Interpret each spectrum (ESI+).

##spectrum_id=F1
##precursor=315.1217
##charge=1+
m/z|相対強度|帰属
105.0331|334|C7H5O+ benzoyl
106.0375|34|
107.0484|324|C7H7O+
133.0648|75|C9H9O+ (loss of C9H10O4)
147.0804|35|
149.0591|999|C9H9O2+ (loss of C9H10O3)
150.0621|97|
ID: C18H18O5, seen as [M+H]+; assigned to Diethylene glycol dibenzoate, O=C(OCCOCCOC(=O)c1ccccc1)c1ccccc1. Class: Benzene and substituted derivatives. Retention time: 4.0 min.
Ranked candidates for C18H18O5 [M+H]+: Diethylene glycol dibenzoate, O=C(OCCOCCOC(=O)c1ccccc1)c1ccccc1 0.91; other 0.09

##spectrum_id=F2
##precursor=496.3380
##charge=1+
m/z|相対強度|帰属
86.0960|42|C5H12N+
104.1062|219|C5H14NO+
124.9991|55|C2H6O4P+
184.0728|999|C5H15NO4P+
185.0754|65|
258.1088|32|
313.2734|51|C19H37O3+ (loss of C5H14NO4P)
478.3280|46|C24H49NO6P+ (loss of H2O)
496.3383|212|C24H51NO7P+ precursor
ID: lysophosphatidylcholine; LPC 16:0; C24H50NO7P; [M+H]+. Branching and the place of the chain on the backbone are not determined. Retention time: 6.5 min.

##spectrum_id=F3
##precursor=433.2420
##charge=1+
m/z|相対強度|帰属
97.1004|229|C7H13+
125.0954|566|C8H13O+
153.0904|76|C9H13O2+
171.1008|255|C9H15O3+
189.1118|422|C9H17O4+
227.1271|999|C12H19O4+
228.1304|126|
245.1373|510|C12H21O5+ (loss of C9H16O4)
397.2206|126|C21H33O7+ (loss of 2 H2O)
415.2317|183|C21H35O8+ (loss of H2O)
ID: Ion formula probably C21H37O9+. Retention time: 4.9 min.

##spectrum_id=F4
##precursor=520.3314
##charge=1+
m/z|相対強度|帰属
89.0593|811|C4H9O2+
133.0859|999|C6H13O3+
177.1120|376|C8H17O4+
181.0480|102|C9H9O4+
251.1219|108|
265.1351|102|
293.1345|102|
307.1501|115|
337.1067|248|
503.3045|116|C22H47O12+ (loss of NH3)
ID: C22H46O12, seen as [M+NH4]+; assigned to undecaethylene glycol, OCCOCCOCCOCCOCCOCCOCCOCCOCCOCCOCCO. Class: Organooxygen compounds. Retention time: 3.2 min.
Ranked candidates for C22H46O12 [M+NH4]+: undecaethylene glycol, OCCOCCOCCOCCOCCOCCOCCOCCOCCOCCOCCO 0.91; other 0.09

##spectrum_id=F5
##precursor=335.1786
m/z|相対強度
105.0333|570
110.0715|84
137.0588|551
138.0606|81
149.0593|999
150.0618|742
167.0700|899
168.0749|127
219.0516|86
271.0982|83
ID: Not annotated. Retention time: 2.3 min.

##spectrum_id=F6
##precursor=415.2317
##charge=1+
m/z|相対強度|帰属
83.0851|165|C6H11+
97.1009|508|C7H13+
107.0839|193|
125.0953|999|C8H13O+
135.0800|134|C9H11O+
153.0916|105|
171.0999|255|C9H15O3+
189.1112|397|C9H17O4+
227.1274|485|C12H19O4+ (loss of C9H16O4)
415.2317|211|C21H35O8+ precursor
ID: Ion formula C21H35O8+; adduct and structure open. Retention time: 4.9 min.

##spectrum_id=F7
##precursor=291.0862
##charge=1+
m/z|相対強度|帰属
119.0496|74|C8H7O+ (loss of C7H8O5)
123.0435|581|C7H7O2+ (loss of C8H8O4)
139.0390|999|C7H7O3+ (loss of C8H8O3)
143.0486|43|C10H7O+ (loss of C5H8O5)
147.0438|270|C9H7O2+ (loss of C6H8O4)
161.0588|160|C10H9O2+ (loss of C5H6O4)
165.0526|45|
177.0546|46|C10H9O3+ (loss of C5H6O3)
179.0688|61|C10H11O3+ (loss of C5H4O3)
207.0653|165|C11H11O4+ (loss of C4H4O2)
ID: [M+H]+ of epicatechin (C15H14O6); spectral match. Oc1cc(O)c2c(c1)OC(c1ccc(O)c(O)c1)C(O)C2 The spectrum does not separate it from 3`,4,4`,5,7-Pentahydroxyflavan (Oc1cc(O)c2c(c1)OC(c1ccc(O)c(O)c1)CC2O). Compound class: Phenylpropanoids and polyketides / Flavonoids. Retention time: 1.5 min.

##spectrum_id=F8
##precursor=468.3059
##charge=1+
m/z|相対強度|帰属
86.0961|50|C5H12N+
104.1059|200|C5H14NO+
124.9992|81|C2H6O4P+
184.0724|999|C5H15NO4P+
185.0763|63|
285.2416|70|C17H33O3+ (loss of C5H14NO4P)
450.2973|46|C22H45NO6P+ (loss of H2O)
468.3056|156|C22H47NO7P+ precursor
ID: Lipid: LPC 14:0 (C22H46NO7P, [M+H]+). The spectrum gives chain length, not branching or attachment site. Retention time: 5.9 min.

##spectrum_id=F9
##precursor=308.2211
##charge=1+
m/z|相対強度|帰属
107.0844|61|C8H11+
122.0586|65|C7H8NO+ (loss of C11H22O2)
125.0947|80|C8H13O+ (loss of C10H17NO2)
136.0750|110|C8H10NO+ (loss of C10H20O2)
149.0962|99|C10H13O+ (loss of C8H17NO2)
179.1286|111|
262.2152|149|C17H28NO+ (loss of CH2O2)
290.2104|698|C18H28NO2+ (loss of H2O)
291.2134|125|
308.2208|999|C18H30NO3+ precursor
ID: Likely formula C18H29NO3 ([M+H]+, ion C18H30NO3+). Retention time: 4.3 min.

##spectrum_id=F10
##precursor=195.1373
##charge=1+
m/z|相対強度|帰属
67.0549|260|C5H7+ (loss of C7H12O2)
79.0534|552|C6H7+ (loss of C6H12O2)
81.0690|936|C6H9+ (loss of C6H10O2)
91.0540|999|C7H7+ (loss of C5H12O2)
93.0691|465|C7H9+ (loss of C5H10O2)
105.0442|403|
105.0690|558|C8H9+ (loss of C4H10O2)
107.0848|308|C8H11+ (loss of C4H8O2)
131.0846|276|C10H11+ (loss of C2H8O2)
135.0432|283|
ID: Ion formula C12H19O2+; adduct and structure open. Retention time: 4.7 min.

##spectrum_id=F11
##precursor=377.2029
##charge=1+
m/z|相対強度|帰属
116.0701|585|C5H10NO2+
118.0859|206|C5H12NO2+
143.0813|197|C6H11N2O2+
145.0973|259|C6H13N2O2+
149.0587|293|C9H9O2+
161.0920|291|C6H13N2O3+
171.0760|999|C7H11N2O3+
173.0126|189|
189.1222|239|C8H17N2O3+ (loss of C7H12N2O4)
191.0234|250|
ID: Likely formula C15H28N4O7 ([M+H]+, ion C15H29N4O7+). Retention time: 0.5 min.
Ranked candidates for C15H28N4O7 [M+H]+: CC(NC(=O)C(NC(=O)C(N)CO)C(C)O)C(=O)NC(C(=O)O)C(C)C (in silico) 0.20; other 0.80

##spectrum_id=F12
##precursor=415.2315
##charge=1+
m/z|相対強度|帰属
83.0856|234|C6H11+
97.1005|663|C7H13+
107.0847|211|C8H11+
125.0957|999|C8H13O+
149.0592|232|C9H9O2+
153.0912|113|C9H13O2+
171.1007|369|C9H15O3+
189.1116|533|C9H17O4+
227.1265|428|C12H19O4+ (loss of C9H16O4)
415.2318|314|C21H35O8+ precursor
ID: Ion formula C21H35O8+; adduct and structure open. Retention time: 4.8 min.

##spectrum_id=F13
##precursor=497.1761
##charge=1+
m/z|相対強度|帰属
149.0602|16|
233.0774|254|C11H14NaO4+
234.0833|39|
261.1032|15|
305.0984|20|C14H18NaO6+ (loss of C11H12O3)
381.0926|227|C19H18NaO7+ (loss of C6H12O2)
382.0968|41|
495.2436|17|
495.2842|22|
497.1779|999|C25H30NaO9+ precursor
ID: Likely formula C25H30O9 ([M+Na]+, ion C25H30NaO9+). Class: Benzene and substituted derivatives. Retention time: 5.7 min.

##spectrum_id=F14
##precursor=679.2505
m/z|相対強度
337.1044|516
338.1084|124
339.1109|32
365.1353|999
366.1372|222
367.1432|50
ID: No annotation. Retention time: 1.3 min.

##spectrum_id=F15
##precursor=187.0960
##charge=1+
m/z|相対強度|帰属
67.0525|97|
79.0542|363|C6H7+ (loss of C3H8O4)
80.0545|52|
81.0693|438|C6H9+ (loss of C3H6O4)
93.0671|79|
95.0482|156|C6H7O+ (loss of C3H8O3)
95.0848|934|C7H11+ (loss of C2H4O4)
96.0890|87|
105.0685|506|C8H9+ (loss of CH6O4)
123.0796|999|C8H11O+ (loss of CH2O2 + H2O)
ID: Likely formula C9H14O4 ([M+H]+, ion C9H15O4+). Retention time: 2.6 min.

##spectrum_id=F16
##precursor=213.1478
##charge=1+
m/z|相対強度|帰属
79.0537|211|C6H7+ (loss of C6H14O3)
81.0695|309|C6H9+ (loss of C6H12O3)
91.0541|201|C7H7+ (loss of C5H14O3)
93.0678|225|
95.0483|149|C6H7O+ (loss of C6H14O2)
95.0845|239|C7H11+ (loss of C5H10O3)
105.0335|999|C7H5O+ (loss of C5H16O2)
105.0695|151|C8H9+ (loss of C4H12O3)
107.0847|155|C8H11+ (loss of C4H10O3)
149.0589|471|
ID: Ion formula C12H21O3+; adduct and structure open. Retention time: 4.7 min.

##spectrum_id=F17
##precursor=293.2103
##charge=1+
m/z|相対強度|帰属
81.0705|81|
93.0711|82|
95.0487|554|C6H7O+ (loss of C12H22O2)
131.0845|94|C10H11+ (loss of C8H18O3)
149.0969|107|
151.1108|563|C10H15O+ (loss of C8H14O2)
152.1151|81|
163.1090|111|
165.1239|85|
293.2096|999|C18H29O3+ precursor
ID: Ion formula C18H29O3+; adduct and structure open. Retention time: 6.2 min.

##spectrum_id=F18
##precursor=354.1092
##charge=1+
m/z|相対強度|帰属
97.0284|363|C5H5O2+
161.0294|383|
173.0307|308|
183.0509|589|
185.0295|324|
187.0456|355|
203.0411|501|C11H5F2N2+ (loss of C5H13NO2S)
245.0513|925|C13H7F2N2O+ (loss of C3H11NOS)
263.0621|999|C13H9F2N2O2+ (loss of C3H9NS)
305.0728|346|C15H14FN2O2S+ (loss of CH4FN)
ID: Level 4: C16H18F2N3O2S+. Retention time: 0.3 min.

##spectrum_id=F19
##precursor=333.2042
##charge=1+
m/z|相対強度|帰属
105.0317|213|
149.0590|999|C9H9O2+ (loss of C9H21NaO2)
150.0623|124|
229.0753|30|
331.1856|52|
333.2033|50|C18H30NaO4+ precursor
ID: Ion formula C18H30NaO4+; adduct and structure open. This ion alone may not settle the call. Retention time: 6.0 min.

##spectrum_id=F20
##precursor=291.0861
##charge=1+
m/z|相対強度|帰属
119.0455|87|
123.0440|777|C7H7O2+ (loss of C8H8O4)
139.0384|999|C7H7O3+ (loss of C8H8O3)
140.0399|79|
143.0486|57|C10H7O+ (loss of C5H8O5)
147.0431|253|C9H7O2+ (loss of C6H8O4)
161.0599|217|C10H9O2+ (loss of C5H6O4)
165.0540|68|C9H9O3+ (loss of C6H6O3)
207.0655|67|
215.0229|65|
ID: Neutral formula C15H14O6 ([M+H]+); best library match epicatechin, SMILES c1(O)ccc(C2Oc3cc(O)cc(O)c3CC2O)cc1O. Alternative with the same formula: 3`,4,4`,5,7-Pentahydroxyflavan (Oc1cc(O)c2c(c1)OC(c1ccc(O)c(O)c1)CC2O). Belongs to Phenylpropanoids and polyketides > Flavonoids. Retention time: 1.3 min.

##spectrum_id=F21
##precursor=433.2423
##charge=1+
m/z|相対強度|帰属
97.1010|291|C7H13+
125.0945|594|
171.1014|347|C9H15O3+
189.1108|662|C9H17O4+
227.1275|966|C12H19O4+
228.1302|135|
245.1376|999|C12H21O5+ (loss of C9H16O4)
246.1428|153|
397.2229|147|
415.2345|145|
ID: Ion formula probably C21H37O9+. Retention time: 4.8 min.

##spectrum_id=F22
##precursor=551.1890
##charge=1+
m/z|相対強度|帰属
105.0326|114|C7H5O+
149.0592|999|C9H9O2+
150.0629|83|
163.0741|40|
193.0861|56|C11H13O3+
ID: Ion formula C30H31O10+; adduct and structure open. Class: Benzene and substituted derivatives. Retention time: 6.7 min.

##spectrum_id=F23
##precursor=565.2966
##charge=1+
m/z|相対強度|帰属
86.0958|756|C5H12N+
143.1171|394|C7H15N2O+
157.0970|425|C7H13N2O2+
237.0865|400|
249.0652|687|C15H9N2O2+
262.0701|555|
279.0963|893|
296.1236|999|C13H18N3O5+
337.1038|546|
387.1314|431|C20H21NO7+•
ID: Likely formula C26H40N6O8 ([M+H]+, ion C26H41N6O8+). Class: Polypeptides. Retention time: 3.0 min.
Ranked candidates for C26H40N6O8 [M+H]+: CC(C)CC(NC(=O)CNC(=O)C(N)C(C)C)C(=O)NC(CC(N)=O)C(=O)NC(Cc1ccc(O)cc1)C(=O)O (in silico) 0.13; other 0.87

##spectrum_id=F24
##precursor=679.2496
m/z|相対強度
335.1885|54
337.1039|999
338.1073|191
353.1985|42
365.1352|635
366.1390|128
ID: No annotation. Retention time: 6.6 min.

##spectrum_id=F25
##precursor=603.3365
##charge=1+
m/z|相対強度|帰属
125.0950|320|C8H13O+
171.1009|259|C9H15O3+
189.1118|454|C9H17O4+
227.1271|999|C12H19O4+
228.1300|130|
397.2214|584|C21H33O7+
398.2232|131|
415.2308|609|C21H35O8+ (loss of C9H16O4)
416.2347|146|
585.3253|158|C30H49O11+ (loss of H2O)
ID: Ion formula probably C30H51O12+. Retention time: 5.8 min.

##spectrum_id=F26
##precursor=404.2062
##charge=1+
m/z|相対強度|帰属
93.0693|145|C7H9+
105.0340|105|C7H5O+
105.0691|999|C8H9+
107.0860|96|C8H11+
111.0455|96|
121.0636|806|C8H9O+
122.0680|108|
129.0533|88|C6H9O3+
135.0795|95|C9H11O+
383.1710|112|
ID: Likely formula C22H26O6 ([M+NH4]+, ion C22H30NO6+). Retention time: 5.4 min.
Ranked candidates for C22H26O6 [M+NH4]+: Cc1ccc(C2OC3COC(c4ccc(C)cc4)OC3C(C(O)CO)O2)cc1 0.47; Cc1ccc(C2OCC(C(O)C(O)C3COC(c4ccc(C)cc4)O3)O2)cc1 0.09; Cc1ccccc1C1OC2COC(c3ccccc3C)OC2C(C(O)CO)O1 0.04; Cc1ccc(C2OCC(C3OC(c4ccc(C)cc4)OC3C(O)CO)O2)cc1 0.03; other 0.37

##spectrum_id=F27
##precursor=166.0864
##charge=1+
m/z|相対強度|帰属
77.0396|72|
79.0549|80|
91.0545|123|C7H7+ benzyl/tropylium
93.0688|85|C7H9+ (loss of C2H3NO2)
95.0490|97|
103.0542|875|C8H7+ (loss of CH5NO2)
104.0570|100|
105.0447|167|
120.0808|999|C8H10N+ phenylalanine immonium
121.0836|103|
ID: Neutral formula C9H11NO2 ([M+H]+); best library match Phenylalanine, SMILES NC(Cc1ccccc1)C(=O)O. (Organic acids and derivatives / Carboxylic acids and derivatives). Retention time: 0.5 min.

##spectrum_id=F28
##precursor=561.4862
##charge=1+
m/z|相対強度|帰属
95.0857|85|C7H11+
109.1004|62|C8H13+
307.2652|106|
405.3711|68|C27H49O2+ (loss of C9H16O2)
419.3903|74|
449.3597|69|C28H49O4+ (loss of C8H16)
463.3773|62|C29H51O4+ (loss of C7H14)
543.4766|123|C36H63O3+ (loss of H2O)
559.3804|110|
561.4865|999|C36H65O4+ precursor
ID: Ion formula C36H65O4+; adduct and structure open. Class: Fatty Acyls. Retention time: 6.8 min.

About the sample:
Organism: Homo sapiens
MS platform: maXis
Preparation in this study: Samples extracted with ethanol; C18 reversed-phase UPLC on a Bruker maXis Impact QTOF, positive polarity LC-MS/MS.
Clinical group: healthy late preterm infant
Method: C18 RP-UPLC maXis Impact positive mode
Material: oral cavity swab
Repository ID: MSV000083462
